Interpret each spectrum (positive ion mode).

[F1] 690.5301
strong (>30%): 236.1495 [C10H22NO5+] 432.3324 [C23H46NO6+]
medium (5-30%): 144.1021 [C7H14NO2+] 237.1527 414.3216 [C23H44NO5+] 433.3356 476.3371 [C28H46NO5+] 494.3481 [C28H48NO6+]
weak (<5%): 162.1125 [C7H16NO3+] 446.3472 [C24H48NO6+] 460.3639 [C25H50NO6+] 495.3506
ID: Level 3: DGTS 31:4 | C41H71NO7 | [M+H]+. Elutes at 21.5 min.

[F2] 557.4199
strong (>30%): 81.0697 [C6H9+] 95.0854 [C7H11+] 109.1012 [C8H13+] 121.1011 [C9H13+] 133.1013 [C10H13+] 135.1169 [C10H15+] 145.1011 [C11H13+] 147.1170 [C11H15+] 149.1323 [C11H17+] 173.1328 [C13H17+] 187.1481 [C14H19+] 215.1795 [C16H23+] 465.3731 557.4239 [C35H57O5+ (precursor)]
ID: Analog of 3-O-Acetyl-16alpha-hydroxytrametenolic acid (CC(=O)OC1CCC2(C)C3=C(CCC2C1(C)C)C1(C)CC(O)C(C(CCC=C(C)C)C(=O)O)C1(C)CC3); mass difference +42.0470, +C3H6. Formula C35H56O5, [M+H]+. The link is tentative. Elutes at 21.6 min.

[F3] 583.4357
strong (>30%): 81.0698 [C6H9+] 95.0854 [C7H11+] 109.1011 [C8H13+] 119.0856 [C9H11+] 121.1012 [C9H13+] 133.1013 [C10H13+] 135.1170 [C10H15+] 145.1012 [C11H13+] 147.1170 [C11H15+] 159.1170 [C12H15+] 173.1328 [C13H17+] 187.1484 [C14H19+] 491.3893 [C34H51O2+] 583.4375 [C37H59O5+ (precursor)]
ID: Formula only (level 4): ion C37H59O5+; adduct uncertain. Elutes at 21.8 min.

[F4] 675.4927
strong (>30%): 128.0318 [C3H7NNaO3+] 348.2513 [C19H35NNaO3+] 435.2831 [C22H40N2NaO5+] 588.4796
medium (5-30%): 349.2556 373.2822 [C21H38N2NaO2+] 417.2723 [C22H38N2NaO4+] 436.2864 589.4830 657.5094
weak (<5%): 110.0213 [C3H5NNaO2+] 418.2762 542.4573 [C35H60NO3+] 588.3846
ID: C37H68N2NaO7+; most likely C37H68N2O7 as [M+Na]+. No structure assigned. Elutes at 23.0 min.
Chance of each structure for C37H68N2O7 [M+Na]+: 45% CC(C)CCCCCCCC=CCCC(=O)OC(CCCCCCCCCCCC(C)C)CC(=O)NCC(=O)NC(CO)C(=O)O | 10% CCCCCC=CCCCCCCCC(=O)OC(CCCCCCCC)CCCCCCCC(=O)NCC(=O)NC(CO)C(=O)O | 3% CCCCCC=CCCCCCCCC(=O)OC(CCCCCCC)CCCCCCCCC(=O)NCC(=O)NC(CO)C(=O)O (in silico) | 42% other

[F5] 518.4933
strong (>30%): 262.2531 [C18H32N+] 264.2687 [C18H34N+]
medium (5-30%): 94.0649 [C6H8N+] 250.2531 [C17H32N+] 280.2636 [C18H34NO+] 290.2845 [C20H36N+]
weak (<5%): 256.2631
ID: [M+H-H2O]+ of Cer 34:2;O2, C34H65NO3 (rule-based lipid annotation). Elutes at 24.2 min.

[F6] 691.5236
strong (>30%): 449.2988 [C23H42N2NaO5+]
medium (5-30%): 431.2885 [C23H40N2NaO4+] 449.2215 449.2481 450.3019
ID: C38H72N2NaO7+; most likely C38H72N2O7 as [M+Na]+. No structure assigned. Elutes at 24.2 min.
Chance of each structure for C38H72N2O7 [M+Na]+: 10% CC(C)CCCCCCCCCCCC(=O)OC(CCCCCCCCCCCC(C)C)CC(=O)NCCC(=O)NC(CO)C(=O)O | 10% COC(=O)C(CO)NC(=O)CNC(=O)CC(CCCCCCCCCCCC(C)C)OC(=O)CCCCCCCCCCCC(C)C (in silico) | 4% CC(C)CCCCCCCCCCCC(=O)OC(CCCCCCCCCCCC(C)C)CC(=O)NCC(=O)NC(C(=O)O)C(C)O | 3% CC(C)CCCCCCCCCCCCC(CC(=O)NCC(=O)NC(CO)C(=O)O)OC(=O)CCCCCCCCCCCC(C)C (in silico) | 73% other

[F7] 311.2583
strong (>30%): 67.0541 [C5H7+] 69.0697 [C5H9+] 81.0699 [C6H9+] 83.0854 [C6H11+] 95.0854 [C7H11+] 97.1010 [C7H13+] 109.1013 [C8H13+] 121.1014 [C9H13+] 135.1169 [C10H15+] 311.2601 [C19H35O3+ (precursor)]
medium (5-30%): 93.0697 [C7H9+] 107.0855 [C8H11+] 111.1172 [C8H15+] 123.1169 [C9H15+]
ID: [M+H-H2O]+ of MG 16:1, C19H36O4; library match, given at the level the spectrum supports. The chain is known only by its carbons and double bonds. Elutes at 24.9 min.

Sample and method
Source given for the study: environmental samples
Mass spectrometer: Q Exactive
Preparation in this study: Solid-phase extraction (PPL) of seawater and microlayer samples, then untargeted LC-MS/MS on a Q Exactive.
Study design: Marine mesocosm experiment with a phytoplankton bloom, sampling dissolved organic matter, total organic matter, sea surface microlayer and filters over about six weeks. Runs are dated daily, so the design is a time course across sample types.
Run details: setting: seaspray mesocosm; material: total organic matter; extract: solid-phase extraction (PPL)
Title: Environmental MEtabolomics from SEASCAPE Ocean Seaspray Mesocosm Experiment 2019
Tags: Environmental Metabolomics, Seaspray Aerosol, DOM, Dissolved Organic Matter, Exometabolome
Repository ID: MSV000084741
